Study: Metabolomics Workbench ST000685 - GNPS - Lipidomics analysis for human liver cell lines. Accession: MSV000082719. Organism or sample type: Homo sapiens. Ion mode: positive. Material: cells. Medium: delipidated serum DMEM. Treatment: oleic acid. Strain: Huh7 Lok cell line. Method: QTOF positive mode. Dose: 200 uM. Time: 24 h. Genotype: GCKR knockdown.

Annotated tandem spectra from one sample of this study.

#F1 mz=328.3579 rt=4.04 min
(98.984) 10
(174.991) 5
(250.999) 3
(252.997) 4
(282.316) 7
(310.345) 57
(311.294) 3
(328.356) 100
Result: Ion C21H46NO+, likely [M+H]+ of C21H45NO; structure open.

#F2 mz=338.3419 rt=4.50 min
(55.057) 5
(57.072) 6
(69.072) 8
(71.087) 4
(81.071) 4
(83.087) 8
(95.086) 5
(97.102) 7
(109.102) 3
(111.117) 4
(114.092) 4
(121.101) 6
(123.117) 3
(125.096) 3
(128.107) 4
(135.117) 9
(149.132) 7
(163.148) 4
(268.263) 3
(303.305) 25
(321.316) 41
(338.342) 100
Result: The ion is C22H44NO+. Class: Fatty Acyls.

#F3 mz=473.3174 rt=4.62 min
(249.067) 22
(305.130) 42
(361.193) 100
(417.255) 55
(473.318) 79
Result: Ion C29H46O3P+, likely [M+H]+ of C29H45O3P; structure open.
Candidates for C29H45O3P [M+H]+, with the chance of each: 0.25 CC(C)(C)c1ccc(OP(C)(=O)Oc2ccc(C(C)(C)C)cc2C(C)(C)C)c(C(C)(C)C)c1; 0.14 bis(2,4-ditert-butylphenyl) methyl phosphite, COP(Oc1ccc(C(C)(C)C)cc1C(C)(C)C)Oc1ccc(C(C)(C)C)cc1C(C)(C)C; 0.11 Cc1cc(C(C)(C)C)c(OP(O)Oc2ccc(C(C)(C)C)cc2C(C)(C)C)c(C(C)(C)C)c1; 0.50 other

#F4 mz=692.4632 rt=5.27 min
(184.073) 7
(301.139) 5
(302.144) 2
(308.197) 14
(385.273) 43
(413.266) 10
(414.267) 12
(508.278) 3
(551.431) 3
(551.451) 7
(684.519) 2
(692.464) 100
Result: The ion is C39H67NO7P+. Class: Glycerophospholipids.

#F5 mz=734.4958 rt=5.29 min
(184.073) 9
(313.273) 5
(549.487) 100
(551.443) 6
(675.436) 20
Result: PS 32:1, C38H72NO10P, [M+H]+; phosphatidylserine by its class-specific fragments. Only the total of carbons and double bonds is known.
